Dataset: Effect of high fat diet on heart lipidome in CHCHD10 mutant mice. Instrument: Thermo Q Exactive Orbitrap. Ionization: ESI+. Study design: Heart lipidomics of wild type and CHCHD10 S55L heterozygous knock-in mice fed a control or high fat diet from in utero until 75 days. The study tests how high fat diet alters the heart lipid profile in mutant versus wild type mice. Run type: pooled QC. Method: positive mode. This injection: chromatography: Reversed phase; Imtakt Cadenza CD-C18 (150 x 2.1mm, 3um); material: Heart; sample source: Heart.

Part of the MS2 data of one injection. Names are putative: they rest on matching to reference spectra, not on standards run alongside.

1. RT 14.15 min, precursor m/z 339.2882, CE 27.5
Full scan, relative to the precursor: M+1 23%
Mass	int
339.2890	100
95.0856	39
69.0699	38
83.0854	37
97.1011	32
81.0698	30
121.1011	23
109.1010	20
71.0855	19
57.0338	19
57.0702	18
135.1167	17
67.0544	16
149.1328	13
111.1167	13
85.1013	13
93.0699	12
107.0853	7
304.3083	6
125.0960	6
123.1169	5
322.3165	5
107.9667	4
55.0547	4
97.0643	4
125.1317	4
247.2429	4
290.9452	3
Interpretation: Composition C21H39O3+; not identified further. Likely class: Glycerolipids.
Peak assignments: 339.2890 = precursor; 149.1328 = C11H17+; 135.1167 = C10H15+; 125.1317 = C9H17+; 125.0960 = C8H13O+; 123.1169 = C9H15+; 121.1011 = C9H13+; 111.1167 = C8H15+; 109.1010 = C8H13+; 107.0853 = C8H11+; 97.1011 = C7H13+; 97.0643 = C6H9O+; 95.0856 = C7H11+; 93.0699 = C7H9+; 85.1013 = C6H13+; 83.0854 = C6H11+; 81.0698 = C6H9+; 71.0855 = C5H11+; 69.0699 = C5H9+; 67.0544 = C5H7+; 57.0702 = C4H9+; 57.0338 = C3H5O+; 55.0547 = C4H7+

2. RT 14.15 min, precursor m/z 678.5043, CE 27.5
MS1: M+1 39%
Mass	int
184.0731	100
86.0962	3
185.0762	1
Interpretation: Ion C36H73NO8P+, likely [M+H]+ of C36H72NO8P; structure open. Likely class: Glycerophospholipids.

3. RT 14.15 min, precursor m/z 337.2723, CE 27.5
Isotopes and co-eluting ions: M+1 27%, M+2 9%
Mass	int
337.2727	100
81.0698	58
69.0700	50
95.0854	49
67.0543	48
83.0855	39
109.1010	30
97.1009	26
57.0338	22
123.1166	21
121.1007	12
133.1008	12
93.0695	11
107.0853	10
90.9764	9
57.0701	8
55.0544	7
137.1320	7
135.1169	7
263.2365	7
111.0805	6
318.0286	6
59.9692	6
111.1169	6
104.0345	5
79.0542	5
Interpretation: Composition C21H37O3+; not identified further.
Peak assignments: 337.2727 = precursor; 263.2365 = C18H31O+ (C3H6O2 lost); 137.1320 = C10H17+; 135.1169 = C10H15+; 133.1008 = C10H13+; 123.1166 = C9H15+; 121.1007 = C9H13+; 111.1169 = C8H15+; 111.0805 = C7H11O+; 109.1010 = C8H13+; 107.0853 = C8H11+; 97.1009 = C7H13+; 95.0854 = C7H11+; 93.0695 = C7H9+; 83.0855 = C6H11+; 81.0698 = C6H9+; 79.0542 = C6H7+; 69.0700 = C5H9+; 67.0543 = C5H7+; 57.0701 = C4H9+; 57.0338 = C3H5O+; 55.0544 = C4H7+

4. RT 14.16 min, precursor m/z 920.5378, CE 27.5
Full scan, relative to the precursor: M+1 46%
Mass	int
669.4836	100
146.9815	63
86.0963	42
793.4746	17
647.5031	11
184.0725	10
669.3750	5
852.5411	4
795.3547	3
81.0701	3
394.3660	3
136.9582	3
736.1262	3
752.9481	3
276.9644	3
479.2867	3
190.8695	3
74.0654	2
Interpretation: No confident match or formula.

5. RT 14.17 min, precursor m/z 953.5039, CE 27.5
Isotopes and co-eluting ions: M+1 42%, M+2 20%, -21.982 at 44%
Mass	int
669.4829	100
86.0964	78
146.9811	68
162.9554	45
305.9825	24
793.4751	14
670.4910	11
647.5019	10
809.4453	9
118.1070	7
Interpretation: Unknown.

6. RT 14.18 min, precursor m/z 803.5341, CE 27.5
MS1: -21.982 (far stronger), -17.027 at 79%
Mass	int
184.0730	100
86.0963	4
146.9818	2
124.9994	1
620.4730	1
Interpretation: Unassigned.

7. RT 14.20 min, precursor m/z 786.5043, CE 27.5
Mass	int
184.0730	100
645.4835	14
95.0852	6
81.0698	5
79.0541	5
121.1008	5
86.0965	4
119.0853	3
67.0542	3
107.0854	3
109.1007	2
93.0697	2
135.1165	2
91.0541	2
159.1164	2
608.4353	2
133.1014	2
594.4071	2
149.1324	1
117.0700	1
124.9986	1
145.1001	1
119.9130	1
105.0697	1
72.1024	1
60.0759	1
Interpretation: Composition C45H73NO8P+; not identified further. Likely class: Glycerophospholipids.
Peak assignments: 121.1008 = C9H13+; 95.0852 = C7H11+; 81.0698 = C6H9+; 79.0541 = C6H7+

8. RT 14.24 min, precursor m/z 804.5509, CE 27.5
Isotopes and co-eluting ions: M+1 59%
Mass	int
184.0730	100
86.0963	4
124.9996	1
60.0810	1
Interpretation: Ion C46H79NO8P+, likely [M+H]+ of C46H78NO8P; structure open. Likely class: Glycerophospholipids.

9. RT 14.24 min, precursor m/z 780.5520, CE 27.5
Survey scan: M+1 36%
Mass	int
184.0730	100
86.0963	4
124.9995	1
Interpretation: Ion C44H79NO8P+, likely [M+H]+ of C44H78NO8P; structure open. Likely class: Glycerophospholipids.

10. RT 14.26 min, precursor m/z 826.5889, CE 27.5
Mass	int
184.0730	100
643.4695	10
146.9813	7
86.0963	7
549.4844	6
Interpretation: No annotation.

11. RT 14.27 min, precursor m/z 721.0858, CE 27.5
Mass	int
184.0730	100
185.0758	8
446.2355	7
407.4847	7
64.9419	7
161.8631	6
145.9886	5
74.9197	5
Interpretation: Unknown.

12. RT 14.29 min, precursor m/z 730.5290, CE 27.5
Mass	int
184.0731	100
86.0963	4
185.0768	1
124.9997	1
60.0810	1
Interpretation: No confident match or formula.

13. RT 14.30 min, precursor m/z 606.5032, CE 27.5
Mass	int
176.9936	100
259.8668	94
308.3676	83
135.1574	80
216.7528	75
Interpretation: Unassigned.

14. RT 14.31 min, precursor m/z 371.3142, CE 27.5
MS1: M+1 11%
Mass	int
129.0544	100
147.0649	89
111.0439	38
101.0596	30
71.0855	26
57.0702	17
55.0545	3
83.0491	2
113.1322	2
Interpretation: Neutral formula C22H42O4 ([M+H]+); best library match Di(2-ethylhexyl) adipate, SMILES CCCCC(CC)COC(=O)CCCCC(=O)OCC(CC)CCCC. Belongs to Lipids and lipid-like molecules / Fatty Acyls.
Peak assignments: 147.0649 = C6H11O4+; 129.0544 = C6H9O3+; 111.0439 = C6H7O2+; 101.0596 = C5H9O2+; 71.0855 = C5H11+; 57.0702 = C4H9+ (*CCCC); 55.0545 = C4H7+

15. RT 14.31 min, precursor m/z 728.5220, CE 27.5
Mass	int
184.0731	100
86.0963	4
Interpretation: Lipid PC 32:3 (C40H74NO8P, [M+H]+); chains and positions are not fixed.

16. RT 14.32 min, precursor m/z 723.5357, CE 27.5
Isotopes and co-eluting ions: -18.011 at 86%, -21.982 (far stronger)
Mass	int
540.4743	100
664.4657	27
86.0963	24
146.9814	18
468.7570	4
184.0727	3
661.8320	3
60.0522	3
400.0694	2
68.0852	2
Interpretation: Lipid SM 34:2;O2 (C39H77N2O6P, [M+Na]+); chains and positions are not fixed.
Peak assignments: 664.4657 = C36H68NNaO6P+ (C3H9N lost); 540.4743 = C34H63NNaO2+; 146.9814 = C2H5NaO4P+; 86.0963 = C5H12N+

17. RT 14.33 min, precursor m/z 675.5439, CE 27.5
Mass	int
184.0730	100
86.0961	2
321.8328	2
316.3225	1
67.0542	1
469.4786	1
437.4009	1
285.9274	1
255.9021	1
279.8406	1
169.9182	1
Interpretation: Lipid: SM 32:1;O2 (C37H75N2O6P, [M+H]+).

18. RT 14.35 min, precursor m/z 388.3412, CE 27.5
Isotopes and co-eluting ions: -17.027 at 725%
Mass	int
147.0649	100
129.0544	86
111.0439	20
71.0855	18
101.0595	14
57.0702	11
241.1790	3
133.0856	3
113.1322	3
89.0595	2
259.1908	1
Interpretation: Composition C22H46NO4+; not identified further. Likely class: Fatty Acyls.
Peak assignments: 147.0649 = C6H11O4+; 129.0544 = C6H9O3+; 111.0439 = C6H7O2+; 101.0595 = C5H9O2+; 71.0855 = C5H11+; 57.0702 = C4H9+

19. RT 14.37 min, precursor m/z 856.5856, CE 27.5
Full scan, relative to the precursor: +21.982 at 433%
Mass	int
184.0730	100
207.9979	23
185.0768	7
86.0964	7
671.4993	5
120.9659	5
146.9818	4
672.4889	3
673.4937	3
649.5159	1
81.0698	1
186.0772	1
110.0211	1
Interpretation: Lipid PC 42:9 (C50H82NO8P, [M+H]+); chains and positions are not fixed.
Peak assignments: 671.4993 = C38H72O7P+; 86.0964 = C5H12N+

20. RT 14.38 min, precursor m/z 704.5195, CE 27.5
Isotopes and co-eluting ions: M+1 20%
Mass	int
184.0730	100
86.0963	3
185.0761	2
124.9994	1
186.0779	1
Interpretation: PC 30:1, C38H74NO8P, [M+H]+; phosphatidylcholine by its class-specific fragments. Sum composition; the individual chains are not resolved.
